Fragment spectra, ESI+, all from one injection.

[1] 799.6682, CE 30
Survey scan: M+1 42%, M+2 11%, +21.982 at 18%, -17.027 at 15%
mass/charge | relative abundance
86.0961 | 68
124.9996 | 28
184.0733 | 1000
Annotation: Level 3: SM 41:2;O2 | C46H91N2O6P | [M+H]+. Elutes at 21.2 min.
Peak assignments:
  184.0733: C5H15NO4P+
  86.0961: C5H12N+

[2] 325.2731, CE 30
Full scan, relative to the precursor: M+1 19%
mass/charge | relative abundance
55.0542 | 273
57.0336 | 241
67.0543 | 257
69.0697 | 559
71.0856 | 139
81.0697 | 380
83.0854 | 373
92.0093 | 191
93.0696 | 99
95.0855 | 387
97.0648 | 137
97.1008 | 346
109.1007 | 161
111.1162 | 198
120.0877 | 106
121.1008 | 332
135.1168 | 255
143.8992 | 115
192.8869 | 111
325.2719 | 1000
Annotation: Composition C20H37O3+; not identified further. Class: Glycerolipids. Elutes at 21.2 min.
Peak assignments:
  325.2719: C20H37O3+ (precursor)
  135.1168: C10H15+ loss of C10H22O3
  121.1008: C9H13+
  111.1162: C8H15+
  109.1007: C8H13+
  97.1008: C7H13+
  97.0648: C6H9O+
  95.0855: C7H11+
  93.0696: C7H9+
  83.0854: C6H11+
  81.0697: C6H9+
  71.0856: C5H11+
  69.0697: C5H9+
  67.0543: C5H7+
  57.0336: C3H5O+
  55.0542: C4H7+

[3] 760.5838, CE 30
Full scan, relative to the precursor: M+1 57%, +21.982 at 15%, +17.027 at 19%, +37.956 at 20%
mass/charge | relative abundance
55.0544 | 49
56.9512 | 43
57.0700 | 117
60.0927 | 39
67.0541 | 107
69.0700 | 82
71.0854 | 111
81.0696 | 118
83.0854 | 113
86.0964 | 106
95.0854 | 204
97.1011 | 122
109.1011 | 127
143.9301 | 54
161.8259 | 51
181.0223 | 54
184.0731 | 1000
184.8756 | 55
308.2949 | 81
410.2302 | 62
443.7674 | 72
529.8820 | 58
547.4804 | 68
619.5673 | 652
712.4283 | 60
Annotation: Composition C42H83NO8P+; not identified further. Class: Glycerophospholipids. Elutes at 21.2 min.
Peak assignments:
  308.2949: C20H38NO+
  184.0731: C5H15NO4P+
  109.1011: C8H13+
  97.1011: C7H13+
  95.0854: C7H11+
  86.0964: C5H12N+
  83.0854: C6H11+
  81.0696: C6H9+
  71.0854: C5H11+
  69.0700: C5H9+
  67.0541: C5H7+
  57.0700: C4H9+
  55.0544: C4H7+

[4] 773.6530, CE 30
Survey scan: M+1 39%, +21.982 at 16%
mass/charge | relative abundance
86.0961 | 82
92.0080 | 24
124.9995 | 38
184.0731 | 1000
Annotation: SM 39:1;O2, C44H89N2O6P, [M+H]+; sphingomyelin by its class-specific fragments. Elutes at 21.3 min.
Peak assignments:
  184.0731: C5H15NO4P+
  86.0961: C5H12N+

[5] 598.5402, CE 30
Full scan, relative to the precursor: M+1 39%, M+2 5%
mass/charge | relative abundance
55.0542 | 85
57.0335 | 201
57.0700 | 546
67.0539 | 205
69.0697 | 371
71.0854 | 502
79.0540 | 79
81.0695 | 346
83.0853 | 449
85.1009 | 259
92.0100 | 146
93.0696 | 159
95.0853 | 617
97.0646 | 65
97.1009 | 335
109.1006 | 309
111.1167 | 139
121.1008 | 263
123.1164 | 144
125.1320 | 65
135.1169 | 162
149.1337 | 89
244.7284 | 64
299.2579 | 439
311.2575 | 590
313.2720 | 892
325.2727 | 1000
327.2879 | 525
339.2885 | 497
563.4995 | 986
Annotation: [M+NH4]+ of DG 33:1, C36H68O5 (rule-based lipid annotation). Only the total of carbons and double bonds is known. Elutes at 21.3 min.
Peak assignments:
  339.2885: C21H39O3+
  327.2879: C20H39O3+
  325.2727: C20H37O3+
  313.2720: C19H37O3+
  311.2575: C19H35O3+
  299.2579: C18H35O3+
  135.1169: C10H15+
  125.1320: C9H17+
  123.1164: C9H15+
  121.1008: C9H13+
  111.1167: C8H15+
  109.1006: C8H13+
  97.1009: C7H13+
  97.0646: C6H9O+
  95.0853: C7H11+
  93.0696: C7H9+
  85.1009: C6H13+
  83.0853: C6H11+
  81.0695: C6H9+
  79.0540: C6H7+
  71.0854: C5H11+
  69.0697: C5H9+
  67.0539: C5H7+
  57.0700: C4H9+
  57.0335: C3H5O+
  55.0542: C4H7+

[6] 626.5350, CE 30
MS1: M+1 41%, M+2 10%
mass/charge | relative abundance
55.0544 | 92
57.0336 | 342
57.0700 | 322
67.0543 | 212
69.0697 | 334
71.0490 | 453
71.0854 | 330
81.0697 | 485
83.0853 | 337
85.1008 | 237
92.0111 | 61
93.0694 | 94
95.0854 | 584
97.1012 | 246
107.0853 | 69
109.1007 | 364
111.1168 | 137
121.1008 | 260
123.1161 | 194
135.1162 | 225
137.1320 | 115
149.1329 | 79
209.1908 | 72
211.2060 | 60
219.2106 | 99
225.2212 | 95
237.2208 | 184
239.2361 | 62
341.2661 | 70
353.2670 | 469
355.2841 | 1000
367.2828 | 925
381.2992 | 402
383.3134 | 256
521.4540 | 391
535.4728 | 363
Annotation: Composition C37H72NO6+; not identified further. Class: Glycerolipids. Elutes at 21.3 min.
Peak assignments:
  535.4728: C37H61NO+•
  521.4540: C33H61O4+ loss of C4H11NO2
  383.3134: C23H43O4+
  381.2992: C23H41O4+
  367.2828: C22H39O4+
  355.2841: C21H39O4+
  353.2670: C21H37O4+
  239.2361: C16H31O+
  237.2208: C16H29O+
  225.2212: C15H29O+
  219.2106: C16H27+
  211.2060: C14H27O+
  149.1329: C11H17+
  137.1320: C10H17+
  135.1162: C10H15+
  123.1161: C9H15+
  121.1008: C9H13+
  111.1168: C8H15+
  109.1007: C8H13+
  107.0853: C8H11+
  97.1012: C7H13+
  95.0854: C7H11+
  93.0694: C7H9+
  85.1008: C6H13+
  83.0853: C6H11+
  81.0697: C6H9+
  71.0854: C5H11+
  71.0490: C4H7O+
  69.0697: C5H9+
  67.0543: C5H7+
  57.0700: C4H9+
  57.0336: C3H5O+
  55.0544: C4H7+

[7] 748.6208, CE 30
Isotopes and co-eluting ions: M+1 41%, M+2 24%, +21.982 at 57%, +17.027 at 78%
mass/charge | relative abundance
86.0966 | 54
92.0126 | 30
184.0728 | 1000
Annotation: ether phosphatidylcholine; PC O-34:0; C42H86NO7P; [M+H]+. Elutes at 21.3 min.
Peak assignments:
  184.0728: C5H15NO4P+
  86.0966: C5H12N+

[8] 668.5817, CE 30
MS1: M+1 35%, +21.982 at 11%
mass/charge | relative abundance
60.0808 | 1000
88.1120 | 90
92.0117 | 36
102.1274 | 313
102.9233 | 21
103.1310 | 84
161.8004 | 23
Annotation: Level 4: C40H78NO6+. Elutes at 21.3 min.
Peak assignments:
  102.1274: C6H16N+
  88.1120: C5H14N+
  60.0808: C3H10N+

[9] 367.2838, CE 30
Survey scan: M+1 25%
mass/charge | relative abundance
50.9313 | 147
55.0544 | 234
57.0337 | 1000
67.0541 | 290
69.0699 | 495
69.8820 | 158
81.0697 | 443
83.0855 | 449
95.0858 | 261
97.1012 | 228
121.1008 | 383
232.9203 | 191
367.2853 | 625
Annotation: Composition C22H39O4+; not identified further. Elutes at 21.3 min.
Peak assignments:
  367.2853: C22H39O4+ (precursor)
  121.1008: C9H13+
  97.1012: C7H13+
  95.0858: C7H11+
  83.0855: C6H11+
  81.0697: C6H9+
  69.0699: C5H9+
  67.0541: C5H7+
  57.0337: C3H5O+
  55.0544: C4H7+

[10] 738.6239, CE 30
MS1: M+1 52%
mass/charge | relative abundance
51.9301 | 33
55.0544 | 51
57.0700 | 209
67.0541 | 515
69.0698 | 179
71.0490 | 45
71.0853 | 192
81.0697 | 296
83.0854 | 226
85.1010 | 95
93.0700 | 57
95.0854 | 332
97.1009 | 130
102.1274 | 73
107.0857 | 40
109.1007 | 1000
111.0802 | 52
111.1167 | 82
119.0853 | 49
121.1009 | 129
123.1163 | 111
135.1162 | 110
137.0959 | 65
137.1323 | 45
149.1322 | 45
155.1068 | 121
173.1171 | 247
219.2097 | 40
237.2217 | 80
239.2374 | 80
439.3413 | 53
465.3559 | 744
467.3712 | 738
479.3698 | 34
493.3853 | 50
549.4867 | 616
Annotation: Composition C44H84NO7+; not identified further. Class: Glycerolipids. Elutes at 21.3 min.
Peak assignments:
  549.4867: C35H65O4+ loss of C9H19NO3
  467.3712: C28H51O5+
  465.3559: C28H49O5+
  439.3413: C26H47O5+
  219.2097: C16H27+
  173.1171: C9H17O3+
  155.1068: C9H15O2+
  149.1322: C11H17+
  137.1323: C10H17+
  137.0959: C9H13O+
  135.1162: C10H15+
  123.1163: C9H15+
  121.1009: C9H13+
  119.0853: C9H11+
  111.1167: C8H15+
  111.0802: C7H11O+
  109.1007: C8H13+
  107.0857: C8H11+
  97.1009: C7H13+
  95.0854: C7H11+
  93.0700: C7H9+
  85.1010: C6H13+
  83.0854: C6H11+
  81.0697: C6H9+
  71.0853: C5H11+
  71.0490: C4H7O+
  69.0698: C5H9+
  67.0541: C5H7+
  57.0700: C4H9+
  55.0544: C4H7+

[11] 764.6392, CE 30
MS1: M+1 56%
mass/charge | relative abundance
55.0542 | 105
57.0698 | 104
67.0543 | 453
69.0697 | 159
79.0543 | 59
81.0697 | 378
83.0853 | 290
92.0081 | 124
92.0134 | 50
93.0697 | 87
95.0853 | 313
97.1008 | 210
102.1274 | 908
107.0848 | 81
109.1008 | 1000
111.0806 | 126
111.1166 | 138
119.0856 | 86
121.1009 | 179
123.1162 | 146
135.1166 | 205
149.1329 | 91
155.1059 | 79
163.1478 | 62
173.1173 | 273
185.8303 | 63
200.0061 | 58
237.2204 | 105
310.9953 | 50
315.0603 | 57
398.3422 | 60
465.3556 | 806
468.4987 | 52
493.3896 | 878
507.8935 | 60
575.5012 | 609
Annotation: Composition C46H86NO7+; not identified further. Class: Glycerolipids. Elutes at 21.4 min.
Peak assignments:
  575.5012: C37H67O4+ loss of C9H19NO3
  465.3556: C28H49O5+
  398.3422: C27H44NO+
  237.2204: C16H29O+
  173.1173: C9H17O3+
  163.1478: C12H19+
  155.1059: C9H15O2+
  149.1329: C11H17+
  135.1166: C10H15+
  123.1162: C9H15+
  121.1009: C9H13+
  119.0856: C9H11+
  111.1166: C8H15+
  111.0806: C7H11O+
  109.1008: C8H13+
  107.0848: C8H11+
  97.1008: C7H13+
  95.0853: C7H11+
  93.0697: C7H9+
  83.0853: C6H11+
  81.0697: C6H9+
  79.0543: C6H7+
  69.0697: C5H9+
  67.0543: C5H7+
  57.0698: C4H9+
  55.0542: C4H7+

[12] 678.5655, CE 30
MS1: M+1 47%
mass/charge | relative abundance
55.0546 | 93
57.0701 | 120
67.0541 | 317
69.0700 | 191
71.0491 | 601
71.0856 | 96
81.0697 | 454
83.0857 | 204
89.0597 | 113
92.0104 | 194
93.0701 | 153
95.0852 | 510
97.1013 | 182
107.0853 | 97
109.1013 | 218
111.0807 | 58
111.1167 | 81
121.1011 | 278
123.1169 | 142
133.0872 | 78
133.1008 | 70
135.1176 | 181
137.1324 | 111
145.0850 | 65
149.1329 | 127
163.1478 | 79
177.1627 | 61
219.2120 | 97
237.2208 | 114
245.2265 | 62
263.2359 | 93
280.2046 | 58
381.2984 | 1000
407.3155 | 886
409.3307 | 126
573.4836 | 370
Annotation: C41H76NO6+; most likely C41H72O6 as [M+NH4]+. No structure assigned. Class: Glycerolipids. Elutes at 21.4 min.
Peak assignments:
  409.3307: C25H45O4+
  407.3155: C25H43O4+
  381.2984: C23H41O4+
  280.2046: C20H26N+
  263.2359: C18H31O+
  245.2265: C18H29+
  237.2208: C16H29O+
  177.1627: C13H21+
  163.1478: C12H19+
  149.1329: C11H17+
  145.0850: C7H13O3+
  137.1324: C10H17+
  133.1008: C10H13+
  123.1169: C9H15+
  121.1011: C9H13+
  111.1167: C8H15+
  111.0807: C7H11O+
  109.1013: C8H13+
  107.0853: C8H11+
  97.1013: C7H13+
  95.0852: C7H11+
  93.0701: C7H9+
  83.0857: C6H11+
  81.0697: C6H9+
  71.0856: C5H11+
  71.0491: C4H7O+
  69.0700: C5H9+
  67.0541: C5H7+
  57.0701: C4H9+
  55.0546: C4H7+

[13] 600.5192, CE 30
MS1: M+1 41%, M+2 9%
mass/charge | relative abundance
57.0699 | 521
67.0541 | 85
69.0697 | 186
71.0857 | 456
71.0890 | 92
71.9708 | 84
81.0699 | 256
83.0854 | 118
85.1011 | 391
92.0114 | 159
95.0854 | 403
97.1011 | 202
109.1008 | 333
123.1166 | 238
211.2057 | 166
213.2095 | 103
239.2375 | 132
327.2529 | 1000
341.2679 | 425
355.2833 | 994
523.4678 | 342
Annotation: C35H70NO6+; most likely C35H66O6 as [M+NH4]+. No structure assigned. Class: Glycerolipids. Elutes at 21.4 min.
Peak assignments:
  355.2833: C21H39O4+
  341.2679: C20H37O4+
  327.2529: C19H35O4+
  211.2057: C14H27O+
  123.1166: C9H15+
  109.1008: C8H13+
  97.1011: C7H13+
  95.0854: C7H11+
  85.1011: C6H13+
  83.0854: C6H11+
  81.0699: C6H9+
  71.0857: C5H11+
  69.0697: C5H9+
  67.0541: C5H7+
  57.0699: C4H9+

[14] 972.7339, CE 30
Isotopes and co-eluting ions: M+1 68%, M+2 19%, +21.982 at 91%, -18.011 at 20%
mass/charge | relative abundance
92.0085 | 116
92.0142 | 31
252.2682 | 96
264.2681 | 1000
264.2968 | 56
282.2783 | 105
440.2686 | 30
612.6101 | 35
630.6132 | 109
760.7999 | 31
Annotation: C54H102NO13+; most likely C54H101NO13 as [M+H]+. No structure assigned. Class: Sphingolipids. Elutes at 21.4 min.
Peak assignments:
  282.2783: C18H36NO+
  264.2681: C18H34N+
  252.2682: C17H34N+

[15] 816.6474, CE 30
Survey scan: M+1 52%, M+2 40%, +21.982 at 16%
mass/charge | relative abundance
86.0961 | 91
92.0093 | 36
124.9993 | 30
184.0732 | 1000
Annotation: Lipid: PC 38:1 (C46H90NO8P, [M+H]+). Elutes at 21.4 min.
Peak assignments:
  184.0732: C5H15NO4P+
  86.0961: C5H12N+

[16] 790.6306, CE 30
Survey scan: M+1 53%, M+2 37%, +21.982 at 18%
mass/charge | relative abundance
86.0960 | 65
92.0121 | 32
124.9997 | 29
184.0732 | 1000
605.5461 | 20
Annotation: phosphatidylcholine; PC 36:0; C44H88NO8P; [M+H]+. Sum composition; the individual chains are not resolved. Elutes at 21.5 min.
Peak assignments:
  184.0732: C5H15NO4P+
  86.0960: C5H12N+

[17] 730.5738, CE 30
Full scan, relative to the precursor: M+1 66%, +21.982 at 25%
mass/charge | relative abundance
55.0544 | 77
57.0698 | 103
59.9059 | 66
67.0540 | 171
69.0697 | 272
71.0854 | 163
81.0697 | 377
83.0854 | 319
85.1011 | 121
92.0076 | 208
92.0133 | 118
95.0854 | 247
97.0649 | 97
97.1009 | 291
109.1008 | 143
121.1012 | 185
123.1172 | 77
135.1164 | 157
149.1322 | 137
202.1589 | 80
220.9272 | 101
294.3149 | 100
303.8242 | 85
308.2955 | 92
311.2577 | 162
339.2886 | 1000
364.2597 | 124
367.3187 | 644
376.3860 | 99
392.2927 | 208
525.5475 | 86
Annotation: Composition C41H81NO7P+; not identified further. Class: Glycerophospholipids. Elutes at 21.5 min.
Peak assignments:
  367.3187: C23H43O3+
  364.2597: C18H39NO4P+
  339.2886: C21H39O3+
  311.2577: C19H35O3+
  294.3149: C20H40N+
  202.1589: C14H20N+
  149.1322: C11H17+
  135.1164: C10H15+
  123.1172: C9H15+
  121.1012: C9H13+
  109.1008: C8H13+
  97.1009: C7H13+
  97.0649: C6H9O+
  95.0854: C7H11+
  85.1011: C6H13+
  83.0854: C6H11+
  81.0697: C6H9+
  71.0854: C5H11+
  69.0697: C5H9+
  67.0540: C5H7+
  57.0698: C4H9+
  55.0544: C4H7+

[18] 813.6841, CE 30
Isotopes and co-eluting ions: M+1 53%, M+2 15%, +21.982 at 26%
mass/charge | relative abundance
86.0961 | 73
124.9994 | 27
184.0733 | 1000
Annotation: Fragments are those of a sphingomyelin. Mass fits SM 42:2;O2, C47H93N2O6P, as [M+H]+. Sum composition; the individual chains are not resolved. Elutes at 21.5 min.
Peak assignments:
  184.0733: C5H15NO4P+
  86.0961: C5H12N+

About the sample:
Source: Mus musculus
Instrument: Thermo Q Exactive Orbitrap
Run details: time: 96 h; material: differentiated adipocytes (cultured cells); genotype: wild type; strain: 3T3-L1; treatment: branched-chain fatty acid mix (iso-FA 16:0, iso-FA 17:0, anteiso-FA 17:0); dose: 100 uM
Title: Quantifying acyl-chain diversity in isobaric compound lipids containing monomethyl branched-chain fatty acids
